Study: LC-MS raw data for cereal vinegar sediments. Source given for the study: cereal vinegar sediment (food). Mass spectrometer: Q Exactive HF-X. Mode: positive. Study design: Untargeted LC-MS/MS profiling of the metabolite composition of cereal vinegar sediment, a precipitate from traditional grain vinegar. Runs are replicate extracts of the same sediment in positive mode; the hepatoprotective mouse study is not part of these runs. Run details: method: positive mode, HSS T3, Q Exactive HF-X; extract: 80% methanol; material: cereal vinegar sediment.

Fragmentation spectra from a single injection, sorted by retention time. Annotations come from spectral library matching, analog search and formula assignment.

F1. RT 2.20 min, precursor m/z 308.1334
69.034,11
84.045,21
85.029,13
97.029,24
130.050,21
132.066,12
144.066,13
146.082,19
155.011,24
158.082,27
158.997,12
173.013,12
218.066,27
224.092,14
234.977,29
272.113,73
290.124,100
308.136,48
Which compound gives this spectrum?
Ion C12H22NO8+, likely [M+H]+ of C12H21NO8; structure open. Confidence 0.80.
Annotated peaks: 69.034: C4H5O+; 84.045: C4H6NO+; 85.029: C4H5O2+; 97.029: C5H5O2+; 130.050: C5H8NO3+; 132.066: C5H10NO3+; 144.066: C6H10NO3+; 146.082: C6H12NO3+; 158.082: C7H12NO3+; 218.066: C8H12NO6+; 224.092: C11H14NO4+; 272.113: C12H18NO6+; 290.124: C12H20NO7+; 308.136: C12H22NO8+ precursor

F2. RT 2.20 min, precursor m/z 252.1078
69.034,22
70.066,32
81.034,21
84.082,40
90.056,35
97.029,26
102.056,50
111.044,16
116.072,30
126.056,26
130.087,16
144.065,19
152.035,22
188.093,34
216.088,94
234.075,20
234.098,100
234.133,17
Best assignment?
Ion formula C9H18NO7+; adduct and structure open. Confidence 1.00.
Annotated peaks: 69.034: C4H5O+; 70.066: C4H8N+; 81.034: C5H5O+; 84.082: C5H10N+; 90.056: C3H8NO2+; 97.029: C5H5O2+; 102.056: C4H8NO2+; 111.044: C6H7O2+; 116.072: C5H10NO2+; 126.056: C6H8NO2+; 130.087: C6H12NO2+; 144.065: C6H10NO3+; 152.035: C7H6NO3+; 188.093: C8H14NO4+; 216.088: C9H14NO5+; 234.098: C9H16NO6+

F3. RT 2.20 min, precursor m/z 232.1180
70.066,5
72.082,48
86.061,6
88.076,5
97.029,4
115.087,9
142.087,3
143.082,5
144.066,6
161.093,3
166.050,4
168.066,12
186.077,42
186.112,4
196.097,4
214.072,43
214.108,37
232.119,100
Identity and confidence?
Ion formula C10H18NO5+; adduct and structure open. Confidence 0.99.
Annotated peaks: 70.066: C4H8N+; 72.082: C4H10N+; 86.061: C4H8NO+; 88.076: C4H10NO+; 97.029: C5H5O2+; 142.087: C7H12NO2+; 144.066: C6H10NO3+; 166.050: C8H8NO3+; 168.066: C8H10NO3+; 186.077: C8H12NO4+; 196.097: C10H14NO3+; 214.108: C10H16NO4+; 232.119: C10H18NO5+ precursor

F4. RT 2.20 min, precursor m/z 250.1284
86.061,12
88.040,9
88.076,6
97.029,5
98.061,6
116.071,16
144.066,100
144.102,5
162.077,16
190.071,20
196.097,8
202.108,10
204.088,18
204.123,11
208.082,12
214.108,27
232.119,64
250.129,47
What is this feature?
Ion C10H20NO6+, likely [M+H]+ of C10H19NO6; structure open. Confidence 0.90.
Annotated peaks: 86.061: C4H8NO+; 88.040: C3H6NO2+; 88.076: C4H10NO+; 97.029: C5H5O2+; 98.061: C5H8NO+; 116.071: C5H10NO2+; 144.066: C6H10NO3+; 144.102: C7H14NO2+; 162.077: C6H12NO4+; 190.071: C7H12NO5+; 196.097: C10H14NO3+; 202.108: C9H16NO4+; 204.088: C8H14NO5+; 204.123: C9H18NO4+; 208.082: C7H14NO6+; 214.108: C10H16NO4+; 232.119: C10H18NO5+; 250.129: C10H20NO6+ precursor

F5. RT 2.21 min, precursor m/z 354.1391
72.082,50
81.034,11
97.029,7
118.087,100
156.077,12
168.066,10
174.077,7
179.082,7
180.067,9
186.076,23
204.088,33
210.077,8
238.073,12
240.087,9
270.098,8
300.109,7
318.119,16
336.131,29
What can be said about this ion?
Ion C13H24NO10+, likely [M+H]+ of C13H23NO10; structure open. Confidence 0.89.
Annotated peaks: 72.082: C4H10N+; 81.034: C5H5O+; 97.029: C5H5O2+; 118.087: C5H12NO2+; 168.066: C8H10NO3+; 174.077: C7H12NO4+; 180.067: C9H10NO3+; 186.076: C8H12NO4+; 204.088: C8H14NO5+; 210.077: C10H12NO4+; 238.073: C11H12NO5+; 240.087: C11H14NO5+; 270.098: C12H16NO6+; 300.109: C13H18NO7+; 318.119: C13H20NO8+; 336.131: C13H22NO9+

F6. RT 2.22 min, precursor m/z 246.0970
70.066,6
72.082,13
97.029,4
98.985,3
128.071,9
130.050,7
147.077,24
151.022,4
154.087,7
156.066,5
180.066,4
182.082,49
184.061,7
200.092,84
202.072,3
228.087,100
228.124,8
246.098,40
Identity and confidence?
Ion formula C10H16NO6+; adduct and structure open. Likely class: Carboxylic acids and derivatives. Confidence 1.00.
Annotated peaks: 70.066: C4H8N+; 72.082: C4H10N+; 97.029: C5H5O2+; 128.071: C6H10NO2+; 130.050: C5H8NO3+; 154.087: C8H12NO2+; 156.066: C7H10NO3+; 182.082: C9H12NO3+; 184.061: C8H10NO4+; 200.092: C9H14NO4+; 228.087: C10H14NO5+; 246.098: C10H16NO6+ precursor

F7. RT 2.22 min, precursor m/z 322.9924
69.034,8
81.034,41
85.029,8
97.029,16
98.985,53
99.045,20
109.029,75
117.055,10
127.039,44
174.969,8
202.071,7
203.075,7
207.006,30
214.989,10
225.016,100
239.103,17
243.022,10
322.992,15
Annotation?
Ion formula C6H13O11P2+; adduct and structure open. Confidence 0.99.
Annotated peaks: 69.034: C4H5O+; 81.034: C5H5O+; 85.029: C4H5O2+; 97.029: C5H5O2+; 98.985: H4O4P+; 99.045: C5H7O2+; 109.029: C6H5O2+; 117.055: C5H9O3+; 127.039: C6H7O3+; 225.016: C6H10O7P+; 322.992: C6H13O11P2+ precursor
Candidates, with the chance of each: 0.10 Fosfructose, O=P(O)(O)OCC1OC(O)(COP(=O)(O)O)C(O)C1O as [M+H-H2O]+; 0.05 O=P(O)(O)OC1C(O)C(O)C2OP(=O)(O)OC2C1O as [M+H]+; 0.04 1D-Myo-inositol 1,3-bisphosphate, O=P(O)(O)OC1C(O)C(O)C(O)C(OP(=O)(O)O)C1O as [M+H-H2O]+; 0.81 none of these

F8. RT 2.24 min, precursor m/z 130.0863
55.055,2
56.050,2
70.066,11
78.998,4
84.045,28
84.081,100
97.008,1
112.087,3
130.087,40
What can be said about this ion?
Ion formula C6H12NO2+; adduct and structure open. Likely class: Carboxylic acids and derivatives. Confidence 1.00.
Annotated peaks: 70.066: C4H8N+; 84.045: C4H6NO+; 84.081: C5H10N+; 130.087: C6H12NO2+ precursor

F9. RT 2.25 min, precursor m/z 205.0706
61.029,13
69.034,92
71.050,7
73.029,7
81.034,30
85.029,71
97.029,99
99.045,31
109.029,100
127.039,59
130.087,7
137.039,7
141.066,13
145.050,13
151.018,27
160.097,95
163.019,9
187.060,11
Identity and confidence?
Ion formula C8H13O6+; adduct and structure open. Confidence 1.00.
Annotated peaks: 61.029: C2H5O2+; 69.034: C4H5O+; 71.050: C4H7O+; 73.029: C3H5O2+; 81.034: C5H5O+; 85.029: C4H5O2+; 97.029: C5H5O2+; 99.045: C5H7O2+; 109.029: C6H5O2+; 127.039: C6H7O3+; 145.050: C6H9O4+; 187.060: C8H11O5+

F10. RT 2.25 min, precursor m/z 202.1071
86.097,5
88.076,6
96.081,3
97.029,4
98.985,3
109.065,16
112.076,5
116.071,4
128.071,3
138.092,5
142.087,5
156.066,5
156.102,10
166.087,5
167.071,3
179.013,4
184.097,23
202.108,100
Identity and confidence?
Ion formula C9H16NO4+; adduct and structure open. Confidence 1.00.
Annotated peaks: 86.097: C5H12N+; 88.076: C4H10NO+; 96.081: C6H10N+; 97.029: C5H5O2+; 109.065: C7H9O+; 112.076: C6H10NO+; 116.071: C5H10NO2+; 128.071: C6H10NO2+; 138.092: C8H12NO+; 142.087: C7H12NO2+; 156.066: C7H10NO3+; 156.102: C8H14NO2+; 166.087: C9H12NO2+; 167.071: C9H11O3+; 184.097: C9H14NO3+; 202.108: C9H16NO4+ precursor

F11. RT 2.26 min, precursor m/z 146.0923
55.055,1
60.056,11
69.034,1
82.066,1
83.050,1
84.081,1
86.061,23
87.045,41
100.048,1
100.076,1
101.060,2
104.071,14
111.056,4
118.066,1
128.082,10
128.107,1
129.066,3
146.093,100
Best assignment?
Neutral formula C5H11N3O2 ([M+H]+); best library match 4-guanidinobutanoic acid, SMILES N=C(N)NCCCC(=O)O. Isomers are not excluded. (Carboxylic acids and derivatives).
Annotated peaks: 69.034: C4H5O+; 86.061: C4H8NO+; 87.045: C4H7O2+ from *CCCC(=O)O; 104.071: C4H10NO2+; 111.056: C5H7N2O+; 128.082: C5H10N3O+; 129.066: C5H9N2O2+; 146.093: C5H12N3O2+ precursor

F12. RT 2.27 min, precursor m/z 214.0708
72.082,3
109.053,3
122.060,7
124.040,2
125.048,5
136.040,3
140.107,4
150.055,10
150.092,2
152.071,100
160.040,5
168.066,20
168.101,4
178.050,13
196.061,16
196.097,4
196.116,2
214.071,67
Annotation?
Ion formula C9H12NO5+; adduct and structure open. Confidence 1.00.
Annotated peaks: 122.060: C7H8NO+; 150.055: C8H8NO2+; 152.071: C8H10NO2+; 160.040: C9H6NO2+; 168.066: C8H10NO3+; 178.050: C9H8NO3+; 196.061: C9H10NO4+; 214.071: C9H12NO5+ precursor

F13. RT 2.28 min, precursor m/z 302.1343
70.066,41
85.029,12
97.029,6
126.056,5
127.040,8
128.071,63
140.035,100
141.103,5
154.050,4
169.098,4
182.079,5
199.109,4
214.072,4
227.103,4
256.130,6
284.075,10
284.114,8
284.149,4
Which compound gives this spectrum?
Ion formula C12H20N3O6+; adduct and structure open. Confidence 0.99.
Annotated peaks: 70.066: C4H8N+; 85.029: C4H5O2+; 97.029: C5H5O2+; 126.056: C6H8NO2+; 127.040: C6H7O3+; 128.071: C6H10NO2+; 140.035: C6H6NO3+; 141.103: C7H13N2O+; 154.050: C7H8NO3+; 256.130: C11H18N3O4+

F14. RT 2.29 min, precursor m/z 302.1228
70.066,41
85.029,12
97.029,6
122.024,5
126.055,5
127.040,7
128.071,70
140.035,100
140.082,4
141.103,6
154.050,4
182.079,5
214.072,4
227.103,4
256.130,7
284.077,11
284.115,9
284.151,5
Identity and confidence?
Ion formula probably C13H20NO7+. This ion alone may not settle the call. Confidence 0.58.
Annotated peaks: 70.066: C4H8N+; 85.029: C4H5O2+; 97.029: C5H5O2+; 122.024: C6H4NO2+; 126.055: C6H8NO2+; 127.040: C6H7O3+; 128.071: C6H10NO2+; 140.035: C6H6NO3+; 154.050: C7H8NO3+; 284.115: C13H18NO6+

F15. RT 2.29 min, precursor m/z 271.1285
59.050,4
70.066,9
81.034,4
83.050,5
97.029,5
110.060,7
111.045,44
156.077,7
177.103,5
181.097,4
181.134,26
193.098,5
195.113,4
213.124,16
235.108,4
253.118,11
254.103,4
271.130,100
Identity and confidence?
Ion formula probably C12H19N2O5+. Confidence 0.52.
Annotated peaks: 59.050: C3H7O+; 70.066: C4H8N+; 81.034: C5H5O+; 83.050: C5H7O+; 97.029: C5H5O2+; 110.060: C6H8NO+; 111.045: C6H7O2+; 177.103: C10H13N2O+; 181.097: C9H13N2O2+; 181.134: C10H17N2O+; 193.098: C10H13N2O2+; 195.113: C10H15N2O2+; 213.124: C10H17N2O3+; 235.108: C12H15N2O3+; 254.103: C12H16NO5+; 271.130: C12H19N2O5+ precursor

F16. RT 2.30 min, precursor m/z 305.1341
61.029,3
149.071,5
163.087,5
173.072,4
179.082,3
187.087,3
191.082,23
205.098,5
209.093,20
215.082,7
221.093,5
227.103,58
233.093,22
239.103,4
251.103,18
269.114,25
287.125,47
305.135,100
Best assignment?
Ion formula C12H21N2O7+; adduct and structure open. Likely class: Diazines. Confidence 1.00.
Annotated peaks: 61.029: C2H5O2+; 149.071: C8H9N2O+; 163.087: C9H11N2O+; 173.072: C10H9N2O+; 179.082: C9H11N2O2+; 187.087: C11H11N2O+; 191.082: C10H11N2O2+; 205.098: C11H13N2O2+; 209.093: C10H13N2O3+; 215.082: C12H11N2O2+; 221.093: C11H13N2O3+; 227.103: C10H15N2O4+; 233.093: C12H13N2O3+; 239.103: C11H15N2O4+; 251.103: C12H15N2O4+; 269.114: C12H17N2O5+; 287.125: C12H19N2O6+; 305.135: C12H21N2O7+ precursor

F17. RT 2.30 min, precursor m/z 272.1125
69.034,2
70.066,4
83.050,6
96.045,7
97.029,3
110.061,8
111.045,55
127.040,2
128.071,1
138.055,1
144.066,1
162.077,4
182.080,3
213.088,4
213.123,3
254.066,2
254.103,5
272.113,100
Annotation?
Ion formula C12H18NO6+; adduct and structure open. Confidence 1.00.
Annotated peaks: 70.066: C4H8N+; 83.050: C5H7O+; 96.045: C5H6NO+; 97.029: C5H5O2+; 110.061: C6H8NO+; 111.045: C6H7O2+; 162.077: C6H12NO4+; 254.103: C12H16NO5+; 272.113: C12H18NO6+ precursor

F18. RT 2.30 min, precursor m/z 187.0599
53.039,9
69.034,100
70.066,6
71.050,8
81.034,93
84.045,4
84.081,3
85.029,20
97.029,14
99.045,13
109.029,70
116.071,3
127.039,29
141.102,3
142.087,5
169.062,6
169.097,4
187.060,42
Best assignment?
Ion formula C8H11O5+; adduct and structure open. Confidence 1.00.
Annotated peaks: 53.039: C4H5+; 69.034: C4H5O+; 71.050: C4H7O+; 81.034: C5H5O+; 85.029: C4H5O2+; 97.029: C5H5O2+; 99.045: C5H7O2+; 109.029: C6H5O2+; 127.039: C6H7O3+; 187.060: C8H11O5+ precursor
Candidates for C8H12O6 [M+H-H2O]+, with the chance of each: 0.24 CC(=O)OC1C(O)C2COC(O2)C1O; 0.23 CC(=O)OC1C2OCC(O2)C(O)C1O; 0.53 none of these

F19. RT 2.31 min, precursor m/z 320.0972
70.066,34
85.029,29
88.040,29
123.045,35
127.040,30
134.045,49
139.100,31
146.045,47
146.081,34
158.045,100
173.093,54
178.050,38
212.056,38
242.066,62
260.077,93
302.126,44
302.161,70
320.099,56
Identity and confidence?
Ion formula C12H18NO9+; adduct and structure open. Confidence 0.98.
Annotated peaks: 70.066: C4H8N+; 85.029: C4H5O2+; 88.040: C3H6NO2+; 123.045: C7H7O2+; 127.040: C6H7O3+; 134.045: C4H8NO4+; 146.045: C5H8NO4+; 146.081: C6H12NO3+; 158.045: C6H8NO4+; 178.050: C9H8NO3+; 212.056: C9H10NO5+; 242.066: C10H12NO6+; 260.077: C10H14NO7+; 320.099: C12H18NO9+ precursor

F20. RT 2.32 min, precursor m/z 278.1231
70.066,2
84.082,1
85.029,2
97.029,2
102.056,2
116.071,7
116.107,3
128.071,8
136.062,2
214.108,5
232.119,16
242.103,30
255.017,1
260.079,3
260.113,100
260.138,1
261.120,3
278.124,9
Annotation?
Ion C11H20NO7+, likely [M+H]+ of C11H19NO7; structure open. Likely class: Carboxylic acids and derivatives. Confidence 0.98.
Annotated peaks: 116.071: C5H10NO2+; 128.071: C6H10NO2+; 214.108: C10H16NO4+; 232.119: C10H18NO5+; 242.103: C11H16NO5+; 260.113: C11H18NO6+; 278.124: C11H20NO7+ precursor
Candidates for C11H19NO7 [M+H]+, with the chance of each: 0.27 N-(1-Deoxy-1-fructosyl)proline, O=C(O)C1CCCN1CC1(O)OC(CO)C(O)C1O; 0.16 O=C(O)C1CCCN1CC1(O)OCC(O)C(O)C1O; 0.04 O=C(OCC1OC(O)C(O)C(O)C1O)C1CCCN1; 0.04 O=CC(O)C(O)C(O)C(O)CN1CCCC1C(=O)O (in silico); 0.49 none of these
